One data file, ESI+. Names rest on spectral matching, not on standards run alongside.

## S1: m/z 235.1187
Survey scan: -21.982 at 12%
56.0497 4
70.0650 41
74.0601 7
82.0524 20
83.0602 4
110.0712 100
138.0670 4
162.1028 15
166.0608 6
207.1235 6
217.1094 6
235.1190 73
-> Cyclo(his-pro), C11H14N4O2, [M+H]+, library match (level 2). SMILES O=C1NC(Cc2cnc[nH]2)C(=O)N2CCCC12 Isomers are not excluded. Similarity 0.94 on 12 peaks. Retention time: 708 s. Energy setting: 50.
Peak formulas, by exact mass: 70.0650 C4H8N+ | 83.0602 C4H7N2+ | 110.0712 C5H8N3+ | 162.1028 C9H12N3+ | 166.0608 C7H8N3O2+ | 207.1235 C10H15N4O+ | 235.1190 C11H15N4O2+ precursor

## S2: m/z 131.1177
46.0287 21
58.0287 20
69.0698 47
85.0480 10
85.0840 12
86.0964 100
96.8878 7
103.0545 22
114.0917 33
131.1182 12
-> Ion C6H15N2O+, likely [M+H]+ of C6H14N2O; structure open. Retention time: 708 s. Energy setting: 50.
Peak formulas, by exact mass: 46.0287 CH4NO+ | 58.0287 C2H4NO+ | 69.0698 C5H9+ | 86.0964 C5H12N+ | 114.0917 C6H12NO+ | 131.1182 C6H15N2O+ precursor
Possible structures for C6H14N2O [M+H]+ (probability): N-(5-aminopentyl)formamide, NCCCCCNC=O (0.45) | not listed (0.55)

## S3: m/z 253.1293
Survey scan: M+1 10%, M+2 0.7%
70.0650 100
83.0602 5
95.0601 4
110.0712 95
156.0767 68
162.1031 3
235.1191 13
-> The ion is C11H17N4O3+. Class: Carboxylic acids and derivatives. Retention time: 708 s. Energy setting: 50.
Peak formulas, by exact mass: 70.0650 C4H8N+ | 83.0602 C4H7N2+ | 95.0601 C5H7N2+ | 110.0712 C5H8N3+ | 156.0767 C6H10N3O2+ | 235.1191 C11H15N4O2+

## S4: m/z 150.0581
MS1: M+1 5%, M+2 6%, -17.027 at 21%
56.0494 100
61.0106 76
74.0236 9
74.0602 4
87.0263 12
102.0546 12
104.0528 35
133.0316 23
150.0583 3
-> Level 2: Methionine | C5H11NO2S | [M+H]+ | CSCCC(N)C(=O)O. Belongs to Carboxylic acids and derivatives. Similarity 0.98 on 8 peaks. Retention time: 708 s. Energy setting: 50.
Peak formulas, by exact mass: 56.0494 C3H6N+ | 61.0106 C2H5S+ | 74.0236 C2H4NO2+ | 74.0602 C3H8NO+ | 87.0263 C4H7S+ | 102.0546 C4H8NO2+ | 104.0528 C4H10NS+ | 133.0316 C5H9O2S+ | 150.0583 C5H12NO2S+ precursor

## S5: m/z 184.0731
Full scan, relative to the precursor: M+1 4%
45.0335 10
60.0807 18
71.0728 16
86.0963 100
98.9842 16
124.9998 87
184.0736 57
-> The ion is C5H15NO4P+. Retention time: 708 s. Energy setting: 50.
Peak formulas, by exact mass: 45.0335 C2H5O+ | 60.0807 C3H10N+ | 86.0963 C5H12N+ | 98.9842 H4O4P+ | 124.9998 C2H6O4P+ | 184.0736 C5H15NO4P+ precursor

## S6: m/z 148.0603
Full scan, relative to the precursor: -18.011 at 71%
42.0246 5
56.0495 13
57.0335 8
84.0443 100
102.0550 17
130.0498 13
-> The ion is C5H10NO4+. Class: Carboxylic acids and derivatives. May be an in-source fragment. Retention time: 709 s. Energy setting: 50.
Peak formulas, by exact mass: 56.0495 C3H6N+ | 57.0335 C3H5O+ | 84.0443 C4H6NO+ | 102.0550 C4H8NO2+ | 130.0498 C5H8NO3+

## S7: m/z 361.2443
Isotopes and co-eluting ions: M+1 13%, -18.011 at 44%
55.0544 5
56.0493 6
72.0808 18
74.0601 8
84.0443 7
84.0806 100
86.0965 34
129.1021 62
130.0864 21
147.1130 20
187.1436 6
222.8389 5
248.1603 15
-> Ion C16H33N4O5+, likely [M+H]+ of C16H32N4O5; structure open. Class: Polypeptides. Retention time: 709 s. Energy setting: 50.
Peak formulas, by exact mass: 55.0544 C4H7+ | 56.0493 C3H6N+ | 72.0808 C4H10N+ | 74.0601 C3H8NO+ | 84.0443 C4H6NO+ | 84.0806 C5H10N+ | 86.0965 C5H12N+ | 129.1021 C6H13N2O+ | 130.0864 C6H12NO2+ | 147.1130 C6H15N2O2+ | 187.1436 C9H19N2O2+ | 248.1603 C10H22N3O4+
Possible structures for C16H32N4O5 [M+H]+ (probability): isoleucylthreonyllysine, CCC(C)C(N)C(=O)NC(C(=O)NC(CCCCN)C(=O)O)C(C)O (0.47) | leucylthreonyllysine, CC(C)CC(N)C(=O)NC(C(=O)NC(CCCCN)C(=O)O)C(C)O (0.05) | not listed (0.48)

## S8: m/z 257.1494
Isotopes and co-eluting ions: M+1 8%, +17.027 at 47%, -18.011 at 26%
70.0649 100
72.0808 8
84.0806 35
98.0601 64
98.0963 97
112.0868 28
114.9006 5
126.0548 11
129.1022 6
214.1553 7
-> Ion C12H21N2O4+, likely [M+H]+ of C12H20N2O4; structure open. Retention time: 709 s. Energy setting: 50.
Peak formulas, by exact mass: 70.0649 C4H8N+ | 72.0808 C4H10N+ | 84.0806 C5H10N+ | 98.0601 C5H8NO+ | 98.0963 C6H12N+ | 126.0548 C6H8NO2+ | 129.1022 C6H13N2O+
Possible structures for C12H20N2O4 [M+H]+ (probability): CCC(C)C(NC(=O)C1CCCN1C=O)C(=O)O (in silico) (0.08) | CC(C)CC(NC(=O)C1CCCN1C=O)C(=O)O (in silico) (0.07) | not listed (0.85)

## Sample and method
Species: Escherichia coli
Acquired on: Thermo Orbitrap Exploris 240
Material: culture supernatant
Dose: 4x MIC
Strain: clinical isolate
Time: 2 h
Dataset: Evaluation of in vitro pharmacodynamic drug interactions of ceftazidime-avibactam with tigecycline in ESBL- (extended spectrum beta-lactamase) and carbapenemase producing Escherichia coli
